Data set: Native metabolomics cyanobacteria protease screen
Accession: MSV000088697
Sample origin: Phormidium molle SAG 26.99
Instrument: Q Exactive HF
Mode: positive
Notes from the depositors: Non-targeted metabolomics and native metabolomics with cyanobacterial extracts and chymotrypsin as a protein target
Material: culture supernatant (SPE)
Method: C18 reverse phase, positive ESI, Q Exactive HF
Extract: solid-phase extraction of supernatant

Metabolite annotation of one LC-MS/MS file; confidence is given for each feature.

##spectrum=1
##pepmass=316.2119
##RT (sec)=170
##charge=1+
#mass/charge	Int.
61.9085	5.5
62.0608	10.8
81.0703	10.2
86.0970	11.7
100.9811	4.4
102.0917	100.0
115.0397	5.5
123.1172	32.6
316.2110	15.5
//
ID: C16H30NO5+; most likely C16H29NO5 as [M+H]+. No structure assigned.
Peaks:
- 62.0608 C2H8NO+
- 81.0703 C6H9+
- 86.0970 C5H12N+
- 102.0917 C5H12NO+
- 115.0397 C5H7O3+
- 123.1172 C9H15+
- 316.2110 C16H30NO5+ (precursor)
Structure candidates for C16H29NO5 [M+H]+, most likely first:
- COC(=O)CCC(=O)OCCN1C(C)(C)CC(O)CC1(C)C 0.10
- CC1(C)CC(OC(=O)CCCC(=O)O)CC(C)(C)N1CCO (in silico) 0.04
- COC(=O)CCC(=O)OC1CC(C)(C)N(CCO)C(C)(C)C1 (in silico) 0.04
- none of these 0.82

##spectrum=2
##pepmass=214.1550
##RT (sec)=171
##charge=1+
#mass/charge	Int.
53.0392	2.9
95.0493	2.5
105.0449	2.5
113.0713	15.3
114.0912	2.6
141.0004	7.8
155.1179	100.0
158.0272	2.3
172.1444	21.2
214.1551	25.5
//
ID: C10H20N3O2+; most likely C10H19N3O2 as [M+H]+. No structure assigned.
Peaks:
- 113.0713 C5H9N2O+
- 155.1179 C8H15N2O+ (loss of C2H5NO)
- 172.1444 C8H18N3O+ (loss of C2H2O)
- 214.1551 C10H20N3O2+ (precursor)
Structure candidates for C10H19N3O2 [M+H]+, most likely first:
- CC(=O)NCCCCN1CCCNC1=O (in silico) 0.13
- none of these 0.87

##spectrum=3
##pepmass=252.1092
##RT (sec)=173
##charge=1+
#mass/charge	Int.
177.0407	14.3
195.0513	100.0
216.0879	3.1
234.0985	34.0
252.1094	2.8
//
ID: Level 4: C10H13N5O3 | [M+H]+.
Peaks:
- 177.0407 C7H5N4O2+ (loss of C3H9NO)
- 195.0513 C7H7N4O3+ (loss of C3H7N)
- 234.0985 C10H12N5O2+ (loss of H2O)
- 252.1094 C10H14N5O3+ (precursor)

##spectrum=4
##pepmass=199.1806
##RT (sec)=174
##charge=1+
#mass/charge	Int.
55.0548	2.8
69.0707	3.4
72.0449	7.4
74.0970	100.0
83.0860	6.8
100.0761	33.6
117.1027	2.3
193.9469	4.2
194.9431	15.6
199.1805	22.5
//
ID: C11H23N2O+; most likely C11H22N2O as [M+H]+. No structure assigned. Class: Organic carbonic acids and derivatives.
Peaks:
- 72.0449 C3H6NO+
- 74.0970 C4H12N+
- 83.0860 C6H11+
- 100.0761 C5H10NO+ (loss of C6H13N)
- 199.1805 C11H23N2O+ (precursor)
Structure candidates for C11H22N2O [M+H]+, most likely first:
- 3-cyclohexyl-1,1-diethylurea, CCN(CC)C(=O)NC1CCCCC1 0.20
- none of these 0.80

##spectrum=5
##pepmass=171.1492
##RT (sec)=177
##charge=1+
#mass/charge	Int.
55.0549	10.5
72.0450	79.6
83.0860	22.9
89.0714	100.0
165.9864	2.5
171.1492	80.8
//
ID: C9H19N2O+; most likely C9H18N2O as [M+H]+. No structure assigned.
Peaks:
- 55.0549 C4H7+
- 72.0450 C3H6NO+ (loss of C6H13N)
- 83.0860 C6H11+ (loss of C3H8N2O)
- 89.0714 C3H9N2O+ (loss of C6H10)
- 171.1492 C9H19N2O+ (precursor)
Structure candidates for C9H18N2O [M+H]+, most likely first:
- 3-Cyclohexyl-1,1-dimethylurea, CN(C)C(=O)NC1CCCCC1 0.28
- none of these 0.72

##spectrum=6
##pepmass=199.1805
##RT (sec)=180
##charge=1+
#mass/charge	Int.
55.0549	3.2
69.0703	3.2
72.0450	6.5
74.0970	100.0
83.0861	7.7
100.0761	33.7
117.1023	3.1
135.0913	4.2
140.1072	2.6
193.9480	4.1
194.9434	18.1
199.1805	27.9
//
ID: C11H23N2O+; most likely C11H22N2O as [M+H]+. No structure assigned.
Peaks:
- 72.0450 C3H6NO+
- 74.0970 C4H12N+
- 83.0861 C6H11+
- 100.0761 C5H10NO+ (loss of C6H13N)
- 199.1805 C11H23N2O+ (precursor)
Structure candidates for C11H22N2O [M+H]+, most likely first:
- 3-cyclohexyl-1,1-diethylurea, CCN(CC)C(=O)NC1CCCCC1 0.20
- none of these 0.80

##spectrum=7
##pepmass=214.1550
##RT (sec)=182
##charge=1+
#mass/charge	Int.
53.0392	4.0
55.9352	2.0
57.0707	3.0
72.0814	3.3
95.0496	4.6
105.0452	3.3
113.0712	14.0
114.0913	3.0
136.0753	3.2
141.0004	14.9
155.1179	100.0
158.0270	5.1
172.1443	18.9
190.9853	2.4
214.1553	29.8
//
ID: C10H20N3O2+; most likely C10H19N3O2 as [M+H]+. No structure assigned.
Peaks:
- 53.0392 C4H5+
- 95.0496 C6H7O+
- 113.0712 C5H9N2O+
- 155.1179 C8H15N2O+ (loss of C2H5NO)
- 172.1443 C8H18N3O+ (loss of C2H2O)
- 214.1553 C10H20N3O2+ (precursor)
Structure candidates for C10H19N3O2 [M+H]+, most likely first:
- CC(=O)NCCCCN1CCCNC1=O (in silico) 0.13
- none of these 0.87

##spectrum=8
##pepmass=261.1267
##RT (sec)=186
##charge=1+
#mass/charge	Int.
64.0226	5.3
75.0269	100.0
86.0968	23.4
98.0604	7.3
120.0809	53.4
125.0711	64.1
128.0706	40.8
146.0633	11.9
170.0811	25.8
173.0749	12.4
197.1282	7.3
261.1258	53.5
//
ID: Unknown.

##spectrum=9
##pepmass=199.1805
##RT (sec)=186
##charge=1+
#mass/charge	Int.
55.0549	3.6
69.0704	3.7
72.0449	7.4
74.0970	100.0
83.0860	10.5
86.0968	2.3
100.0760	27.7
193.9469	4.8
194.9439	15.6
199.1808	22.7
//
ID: C11H23N2O+; most likely C11H22N2O as [M+H]+. No structure assigned. Class: Organic carbonic acids and derivatives.
Peaks:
- 72.0449 C3H6NO+
- 74.0970 C4H12N+
- 83.0860 C6H11+
- 100.0760 C5H10NO+ (loss of C6H13N)
- 199.1808 C11H23N2O+ (precursor)
Structure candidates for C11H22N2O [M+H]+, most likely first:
- 3-cyclohexyl-1,1-diethylurea, CCN(CC)C(=O)NC1CCCCC1 0.20
- none of these 0.80

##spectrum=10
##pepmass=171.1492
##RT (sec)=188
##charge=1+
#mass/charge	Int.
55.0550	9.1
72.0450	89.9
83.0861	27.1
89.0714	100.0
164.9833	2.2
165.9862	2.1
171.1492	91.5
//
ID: C9H19N2O+; most likely C9H18N2O as [M+H]+. No structure assigned.
Peaks:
- 55.0550 C4H7+
- 72.0450 C3H6NO+ (loss of C6H13N)
- 83.0861 C6H11+ (loss of C3H8N2O)
- 89.0714 C3H9N2O+ (loss of C6H10)
- 171.1492 C9H19N2O+ (precursor)
Structure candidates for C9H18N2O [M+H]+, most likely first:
- 3-Cyclohexyl-1,1-dimethylurea, CN(C)C(=O)NC1CCCCC1 0.28
- none of these 0.72

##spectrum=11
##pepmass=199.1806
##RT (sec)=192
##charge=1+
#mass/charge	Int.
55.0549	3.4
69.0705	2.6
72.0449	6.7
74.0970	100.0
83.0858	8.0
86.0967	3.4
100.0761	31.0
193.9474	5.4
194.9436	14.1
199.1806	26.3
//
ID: C11H23N2O+; most likely C11H22N2O as [M+H]+. No structure assigned.
Peaks:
- 72.0449 C3H6NO+
- 74.0970 C4H12N+
- 83.0858 C6H11+
- 100.0761 C5H10NO+ (loss of C6H13N)
- 199.1806 C11H23N2O+ (precursor)
Structure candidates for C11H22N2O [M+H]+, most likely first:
- 3-cyclohexyl-1,1-diethylurea, CCN(CC)C(=O)NC1CCCCC1 0.20
- none of these 0.80

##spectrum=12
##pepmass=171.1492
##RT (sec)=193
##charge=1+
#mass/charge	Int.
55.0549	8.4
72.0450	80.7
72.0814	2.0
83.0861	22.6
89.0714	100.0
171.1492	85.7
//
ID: C9H19N2O+; most likely C9H18N2O as [M+H]+. No structure assigned.
Peaks:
- 55.0549 C4H7+
- 72.0450 C3H6NO+ (loss of C6H13N)
- 83.0861 C6H11+ (loss of C3H8N2O)
- 89.0714 C3H9N2O+ (loss of C6H10)
- 171.1492 C9H19N2O+ (precursor)
Structure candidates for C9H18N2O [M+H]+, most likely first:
- 3-Cyclohexyl-1,1-dimethylurea, CN(C)C(=O)NC1CCCCC1 0.28
- none of these 0.72
